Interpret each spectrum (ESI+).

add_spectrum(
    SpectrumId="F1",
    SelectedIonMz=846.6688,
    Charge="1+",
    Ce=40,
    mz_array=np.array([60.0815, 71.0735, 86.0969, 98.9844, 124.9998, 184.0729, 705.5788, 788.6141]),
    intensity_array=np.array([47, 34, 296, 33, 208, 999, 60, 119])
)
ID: Unknown. It comes off at 724 s.

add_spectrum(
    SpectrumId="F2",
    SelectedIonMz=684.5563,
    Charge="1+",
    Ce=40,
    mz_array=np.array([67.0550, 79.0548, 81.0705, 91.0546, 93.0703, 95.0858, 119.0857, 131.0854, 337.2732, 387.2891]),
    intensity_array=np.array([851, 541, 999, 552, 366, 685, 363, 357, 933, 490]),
    ann=["C5H7+", "C6H7+", "C6H9+", "C7H7+", "C7H9+", "C7H11+", "C9H11+", "C10H11+", "C21H37O3+", "C25H39O3+"]
)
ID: Likely formula C43H70O5 ([M+NH4]+, ion C43H74NO5+). Likely class: Glycerolipids. It comes off at 573 s.

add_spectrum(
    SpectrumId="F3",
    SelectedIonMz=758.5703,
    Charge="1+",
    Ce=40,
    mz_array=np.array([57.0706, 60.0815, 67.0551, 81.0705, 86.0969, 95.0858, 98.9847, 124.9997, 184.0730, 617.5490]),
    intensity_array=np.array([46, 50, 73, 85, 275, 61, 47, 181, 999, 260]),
    ann=["C4H9+", "C3H10N+", "C5H7+", "C6H9+", "C5H12N+", "C7H11+", "H4O4P+", "C2H6O4P+", "C5H15NO4P+", "C40H73O4+"]
)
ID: Ion formula C42H81NO8P+; adduct and structure open. Likely class: Glycerophospholipids. It comes off at 698 s.

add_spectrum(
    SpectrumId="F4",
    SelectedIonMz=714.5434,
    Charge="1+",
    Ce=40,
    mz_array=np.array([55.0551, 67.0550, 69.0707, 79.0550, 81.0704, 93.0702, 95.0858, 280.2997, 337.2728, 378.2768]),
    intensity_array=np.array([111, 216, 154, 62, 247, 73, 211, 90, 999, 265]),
    ann=["C4H7+", "C5H7+", "C5H9+", "C6H7+", "C6H9+", "C7H9+", "C7H11+", "C19H38N+", "C21H37O3+", "C19H41NO4P+"]
)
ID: Ion formula C40H77NO7P+; adduct and structure open. Likely class: Glycerophospholipids. It comes off at 609 s.

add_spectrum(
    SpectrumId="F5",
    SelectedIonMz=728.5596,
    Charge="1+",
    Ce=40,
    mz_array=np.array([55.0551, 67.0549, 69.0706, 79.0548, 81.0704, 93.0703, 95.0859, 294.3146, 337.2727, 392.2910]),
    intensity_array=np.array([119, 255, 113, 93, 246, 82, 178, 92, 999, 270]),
    ann=["C4H7+", "C5H7+", "C5H9+", "C6H7+", "C6H9+", "C7H9+", "C7H11+", "C20H40N+", "C21H37O3+", "C24H40O4+•"]
)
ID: Ion formula C41H79NO7P+; adduct and structure open. Likely class: Glycerophospholipids. It comes off at 707 s.

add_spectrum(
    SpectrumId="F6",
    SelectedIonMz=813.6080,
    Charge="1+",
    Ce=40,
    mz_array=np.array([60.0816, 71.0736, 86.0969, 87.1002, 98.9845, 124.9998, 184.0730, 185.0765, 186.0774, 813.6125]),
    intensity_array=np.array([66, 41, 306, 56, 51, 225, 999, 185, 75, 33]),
    ann=["C3H10N+", "", "C5H12N+", "", "", "", "", "", "", "C43H87N2NaO8P+ precursor"]
)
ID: Ion formula C43H87N2NaO8P+; adduct and structure open. Another ion of the same compound would help confirm this. It comes off at 565 s.

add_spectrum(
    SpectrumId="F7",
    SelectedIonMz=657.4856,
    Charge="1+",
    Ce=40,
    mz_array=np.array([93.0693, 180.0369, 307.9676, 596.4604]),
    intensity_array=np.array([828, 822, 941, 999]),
    ann=["C7H9+", "", "", "C37H65KO3+•"]
)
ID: Ion formula probably C39H70KO5+. It comes off at 744 s.

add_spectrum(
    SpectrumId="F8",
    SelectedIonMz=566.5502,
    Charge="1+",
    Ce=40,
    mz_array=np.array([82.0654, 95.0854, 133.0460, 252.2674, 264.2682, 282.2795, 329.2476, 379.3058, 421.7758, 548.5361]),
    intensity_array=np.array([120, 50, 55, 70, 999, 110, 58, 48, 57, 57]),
    ann=["C5H8N+", "C7H11+", "", "", "C18H34N+", "C18H36NO+", "", "", "", ""]
)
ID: Head-group and chain ions give ceramide: Cer 18:1;O2/18:0, C36H71NO3, [M+H]+. Double-bond positions are not determined. It comes off at 711 s.

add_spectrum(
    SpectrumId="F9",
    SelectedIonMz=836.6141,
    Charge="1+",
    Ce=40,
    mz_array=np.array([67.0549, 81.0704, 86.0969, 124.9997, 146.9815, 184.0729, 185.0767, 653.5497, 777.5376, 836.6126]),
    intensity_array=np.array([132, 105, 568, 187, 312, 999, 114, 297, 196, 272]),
    ann=["C5H7+", "C6H9+", "C5H12N+", "", "C2H5NaO4P+", "", "", "", "", "C46H88NNaO8P+ precursor"]
)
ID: Ion formula C46H88NNaO8P+; adduct and structure open. Likely class: Glycerophospholipids. Another ion of the same compound would help confirm this. It comes off at 744 s.

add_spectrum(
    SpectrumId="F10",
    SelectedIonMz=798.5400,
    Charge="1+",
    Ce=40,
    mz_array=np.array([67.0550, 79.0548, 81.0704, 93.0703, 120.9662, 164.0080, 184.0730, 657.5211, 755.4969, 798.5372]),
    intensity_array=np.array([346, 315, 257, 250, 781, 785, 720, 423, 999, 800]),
    ann=["C5H7+", "C6H7+", "C6H9+", "C7H9+", "", "C2H8NNaO4P+", "", "", "C43H73NaO7P+", "C45H78NNaO7P+ precursor"]
)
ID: Ion formula C45H78NNaO7P+; adduct and structure open. Likely class: Glycerophospholipids. It comes off at 624 s.

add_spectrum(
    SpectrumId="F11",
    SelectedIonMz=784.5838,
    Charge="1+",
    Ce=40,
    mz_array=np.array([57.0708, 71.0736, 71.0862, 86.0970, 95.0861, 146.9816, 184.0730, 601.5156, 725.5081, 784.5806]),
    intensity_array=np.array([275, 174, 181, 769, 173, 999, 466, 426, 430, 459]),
    ann=["", "", "C5H11+", "C5H12N+", "C7H11+", "C2H5NaO4P+", "", "", "", "C42H84NNaO8P+ precursor"]
)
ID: [M+Na]+ of C42H84NO8P. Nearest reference: PC 34:0; the fit is partial. Class: phosphatidylcholine. It comes off at 695 s.

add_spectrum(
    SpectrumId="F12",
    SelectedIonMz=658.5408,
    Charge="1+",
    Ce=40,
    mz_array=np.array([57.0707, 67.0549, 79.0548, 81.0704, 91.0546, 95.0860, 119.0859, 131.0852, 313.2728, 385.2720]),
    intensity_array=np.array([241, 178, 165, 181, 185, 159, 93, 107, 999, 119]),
    ann=["C4H9+", "C5H7+", "C6H7+", "C6H9+", "C7H7+", "C7H11+", "C9H11+", "C10H11+", "C19H37O3+", ""]
)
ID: Ion formula C41H72NO5+; adduct and structure open. Likely class: Glycerolipids. It comes off at 628 s.

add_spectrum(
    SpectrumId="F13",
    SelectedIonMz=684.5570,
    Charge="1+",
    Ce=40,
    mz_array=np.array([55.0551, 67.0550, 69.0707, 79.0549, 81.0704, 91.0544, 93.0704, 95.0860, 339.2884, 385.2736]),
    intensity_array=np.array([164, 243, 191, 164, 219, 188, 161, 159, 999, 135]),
    ann=["C4H7+", "C5H7+", "C5H9+", "C6H7+", "C6H9+", "C7H7+", "C7H9+", "C7H11+", "C21H39O3+", "C25H37O3+"]
)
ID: Ion formula probably C43H74NO5+. It comes off at 645 s.

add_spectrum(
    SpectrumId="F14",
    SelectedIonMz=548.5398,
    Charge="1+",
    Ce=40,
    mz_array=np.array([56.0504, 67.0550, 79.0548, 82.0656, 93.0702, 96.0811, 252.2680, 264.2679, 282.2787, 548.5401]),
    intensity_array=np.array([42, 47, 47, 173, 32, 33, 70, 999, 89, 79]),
    ann=["C3H6N+", "C5H7+", "C6H7+", "C5H8N+", "", "", "C17H34N+", "C18H34N+", "C18H36NO+", "C36H70NO2+ precursor"]
)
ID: Level 3: Cer 18:1;O2/18:0 | C36H71NO3 | [M+H-H2O]+. It comes off at 713 s.

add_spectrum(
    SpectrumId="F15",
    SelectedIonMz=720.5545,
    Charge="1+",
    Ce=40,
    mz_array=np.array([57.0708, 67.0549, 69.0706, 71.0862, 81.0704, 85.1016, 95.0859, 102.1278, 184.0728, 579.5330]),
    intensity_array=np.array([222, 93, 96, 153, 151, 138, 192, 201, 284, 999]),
    ann=["C4H9+", "C5H7+", "C5H9+", "C5H11+", "C6H9+", "C6H13+", "C7H11+", "C6H16N+", "C5H15NO4P+", "C37H71O4+"]
)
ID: Ion formula C39H79NO8P+; adduct and structure open. Likely class: Glycerophospholipids. It comes off at 743 s.

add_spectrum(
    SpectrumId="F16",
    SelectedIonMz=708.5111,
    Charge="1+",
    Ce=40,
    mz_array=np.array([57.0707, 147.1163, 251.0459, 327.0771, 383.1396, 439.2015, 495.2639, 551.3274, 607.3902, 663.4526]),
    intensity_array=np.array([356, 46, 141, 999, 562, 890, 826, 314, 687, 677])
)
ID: No confident match or formula. It comes off at 572 s.

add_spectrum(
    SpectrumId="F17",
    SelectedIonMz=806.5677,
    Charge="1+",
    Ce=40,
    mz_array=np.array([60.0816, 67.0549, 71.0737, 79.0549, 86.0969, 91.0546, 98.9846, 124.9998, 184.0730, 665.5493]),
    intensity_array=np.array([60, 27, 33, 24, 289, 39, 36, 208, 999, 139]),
    ann=["C3H10N+", "", "", "", "C5H12N+", "", "", "C2H6O4P+", "C5H15NO4P+", ""]
)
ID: Ion formula C46H81NO8P+; adduct and structure open. Likely class: Glycerophospholipids. It comes off at 593 s.

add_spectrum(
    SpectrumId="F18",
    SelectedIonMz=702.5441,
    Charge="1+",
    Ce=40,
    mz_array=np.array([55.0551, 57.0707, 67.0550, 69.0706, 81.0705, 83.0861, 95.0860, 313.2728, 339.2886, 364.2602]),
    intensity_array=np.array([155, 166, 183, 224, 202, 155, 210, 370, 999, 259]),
    ann=["C4H7+", "C4H9+", "C5H7+", "C5H9+", "C6H9+", "C6H11+", "C7H11+", "C19H37O3+", "C21H39O3+", "C18H39NO4P+"]
)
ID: [M+H]+ of PE O-34:2, C39H76NO7P. It comes off at 664 s.

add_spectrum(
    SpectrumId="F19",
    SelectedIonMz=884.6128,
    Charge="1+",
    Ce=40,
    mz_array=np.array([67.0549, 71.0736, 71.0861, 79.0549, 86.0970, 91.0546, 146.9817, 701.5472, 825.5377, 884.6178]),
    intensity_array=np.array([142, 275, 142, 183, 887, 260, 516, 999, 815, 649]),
    ann=["C5H7+", "", "C5H11+", "C6H7+", "C5H12N+", "C7H7+", "C2H5NaO4P+", "", "C47H79NaO8P+", "C50H88NNaO8P+ precursor"]
)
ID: Likely formula C50H88NO8P ([M+Na]+, ion C50H88NNaO8P+). Likely class: Glycerophospholipids. It comes off at 676 s.

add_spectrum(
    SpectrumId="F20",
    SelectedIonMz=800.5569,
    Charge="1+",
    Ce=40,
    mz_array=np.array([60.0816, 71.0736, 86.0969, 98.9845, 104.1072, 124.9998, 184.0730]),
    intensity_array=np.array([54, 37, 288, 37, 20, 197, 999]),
    ann=["C3H10N+", "", "C5H12N+", "", "", "", ""]
)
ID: Ion formula C45H80NNaO7P+; adduct and structure open. Likely class: Glycerophospholipids. Another ion of the same compound would help confirm this. It comes off at 672 s.

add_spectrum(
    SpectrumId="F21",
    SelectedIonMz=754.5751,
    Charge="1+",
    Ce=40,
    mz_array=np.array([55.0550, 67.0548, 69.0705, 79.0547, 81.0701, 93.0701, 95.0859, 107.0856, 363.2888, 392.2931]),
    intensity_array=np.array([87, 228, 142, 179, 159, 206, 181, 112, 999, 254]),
    ann=["C4H7+", "C5H7+", "C5H9+", "C6H7+", "C6H9+", "C7H9+", "C7H11+", "C8H11+", "C23H39O3+", "C20H43NO4P+"]
)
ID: Ion formula C43H81NO7P+; adduct and structure open. Likely class: Glycerophospholipids. It comes off at 750 s.

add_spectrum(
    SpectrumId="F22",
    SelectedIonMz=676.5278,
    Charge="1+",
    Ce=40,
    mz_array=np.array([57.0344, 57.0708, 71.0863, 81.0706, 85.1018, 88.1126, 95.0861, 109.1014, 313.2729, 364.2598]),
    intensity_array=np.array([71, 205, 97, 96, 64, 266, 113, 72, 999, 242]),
    ann=["C3H5O+", "C4H9+", "C5H11+", "C6H9+", "C6H13+", "C5H14N+", "C7H11+", "C8H13+", "C19H37O3+", "C18H39NO4P+"]
)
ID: Likely formula C37H74NO7P ([M+H]+, ion C37H75NO7P+). Likely class: Glycerophospholipids. It comes off at 638 s.

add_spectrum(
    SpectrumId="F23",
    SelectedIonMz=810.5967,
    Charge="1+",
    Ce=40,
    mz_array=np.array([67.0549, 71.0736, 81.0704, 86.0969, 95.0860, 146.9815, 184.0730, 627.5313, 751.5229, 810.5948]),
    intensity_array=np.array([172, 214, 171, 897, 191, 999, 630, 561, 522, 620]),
    ann=["C5H7+", "", "C6H9+", "C5H12N+", "C7H11+", "C2H5NaO4P+", "", "", "C41H77NaO8P+", "C44H86NNaO8P+ precursor"]
)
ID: [M+Na]+ of PC 36:1, C44H86NO8P. Another ion of the same compound would help confirm this. It comes off at 704 s.

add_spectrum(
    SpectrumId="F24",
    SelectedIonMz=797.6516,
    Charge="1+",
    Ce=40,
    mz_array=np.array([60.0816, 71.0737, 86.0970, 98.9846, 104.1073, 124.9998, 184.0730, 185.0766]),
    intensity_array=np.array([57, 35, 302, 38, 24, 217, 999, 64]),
    ann=["C3H10N+", "", "C5H12N+", "", "", "C2H6O4P+", "C5H15NO4P+", ""]
)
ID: [M+H]+ of SM 41:3;O2, C46H89N2O6P. It comes off at 613 s.

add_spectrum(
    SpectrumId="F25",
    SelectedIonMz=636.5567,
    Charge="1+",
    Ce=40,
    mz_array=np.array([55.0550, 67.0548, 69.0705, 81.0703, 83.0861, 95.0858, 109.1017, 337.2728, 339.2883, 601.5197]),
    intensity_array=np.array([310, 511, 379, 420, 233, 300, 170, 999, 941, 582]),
    ann=["C4H7+", "C5H7+", "C5H9+", "C6H9+", "C6H11+", "C7H11+", "C8H13+", "C21H37O3+", "C21H39O3+", "C39H69O4+"]
)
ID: Ion formula C39H74NO5+; adduct and structure open. Likely class: Glycerolipids. It comes off at 739 s.

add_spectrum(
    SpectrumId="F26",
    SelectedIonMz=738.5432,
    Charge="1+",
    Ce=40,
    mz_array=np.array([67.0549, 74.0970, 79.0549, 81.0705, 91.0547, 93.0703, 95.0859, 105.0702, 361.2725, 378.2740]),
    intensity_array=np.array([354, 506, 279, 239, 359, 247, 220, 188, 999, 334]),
    ann=["C5H7+", "C4H12N+", "C6H7+", "C6H9+", "C7H7+", "C7H9+", "C7H11+", "C8H9+", "C23H37O3+", ""]
)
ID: Ion formula C42H77NO7P+; adduct and structure open. Likely class: Glycerophospholipids. It comes off at 581 s.

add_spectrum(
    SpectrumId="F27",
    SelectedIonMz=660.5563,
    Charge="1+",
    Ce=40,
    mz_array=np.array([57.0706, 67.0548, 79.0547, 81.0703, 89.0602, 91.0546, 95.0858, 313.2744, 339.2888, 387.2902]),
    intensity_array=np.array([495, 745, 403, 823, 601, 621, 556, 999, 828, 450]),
    ann=["C4H9+", "C5H7+", "C6H7+", "C6H9+", "", "C7H7+", "C7H11+", "C19H37O3+", "C21H39O3+", "C25H39O3+"]
)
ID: Ion formula C41H74NO5+; adduct and structure open. Likely class: Glycerolipids. It comes off at 697 s.

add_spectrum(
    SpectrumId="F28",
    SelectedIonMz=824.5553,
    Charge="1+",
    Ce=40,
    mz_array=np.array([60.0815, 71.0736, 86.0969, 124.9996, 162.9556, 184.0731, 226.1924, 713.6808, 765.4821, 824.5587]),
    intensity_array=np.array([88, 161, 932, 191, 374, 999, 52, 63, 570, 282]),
    ann=["C3H10N+", "", "C5H12N+", "", "", "", "", "", "C44H71NaO7P+", "C47H80NNaO7P+ precursor"]
)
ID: Ion formula C47H80NNaO7P+; adduct and structure open. Likely class: Glycerophospholipids. Another ion of the same compound would help confirm this. It comes off at 566 s.

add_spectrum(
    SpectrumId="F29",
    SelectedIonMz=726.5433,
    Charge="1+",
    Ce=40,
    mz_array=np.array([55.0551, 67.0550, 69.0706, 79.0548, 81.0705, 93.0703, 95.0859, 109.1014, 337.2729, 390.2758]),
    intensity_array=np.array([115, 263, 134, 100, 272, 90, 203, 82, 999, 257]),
    ann=["C4H7+", "C5H7+", "C5H9+", "C6H7+", "C6H9+", "C7H9+", "C7H11+", "C8H13+", "C21H37O3+", "C20H41NO4P+"]
)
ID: Ion formula C41H77NO7P+; adduct and structure open. Likely class: Glycerophospholipids. It comes off at 541 s.

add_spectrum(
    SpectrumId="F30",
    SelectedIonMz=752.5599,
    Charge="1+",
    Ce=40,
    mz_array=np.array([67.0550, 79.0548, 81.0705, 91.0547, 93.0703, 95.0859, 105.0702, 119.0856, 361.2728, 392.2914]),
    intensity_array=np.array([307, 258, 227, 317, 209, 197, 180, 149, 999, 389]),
    ann=["", "", "", "C7H7+", "C7H9+", "C7H11+", "C8H9+", "C9H11+", "C23H37O3+", "C20H43NO4P+"]
)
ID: Level 3: C43H78NO7P | [M+H]+ | PE O-38:5 or isomer. Compound class: ether phosphatidylethanolamine. It comes off at 671 s.

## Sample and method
Sample origin: Mus musculus
Mass spectrometer: Thermo Q Exactive Plus Orbitrap
Time: 3 days post-surgery
Method: positive ion mode, reversed phase C18
Genotype: Fgf21 floxed control (wild type)
Material: heart
Treatment: transverse aortic constriction
This injection: timepoint: 3 Days
Data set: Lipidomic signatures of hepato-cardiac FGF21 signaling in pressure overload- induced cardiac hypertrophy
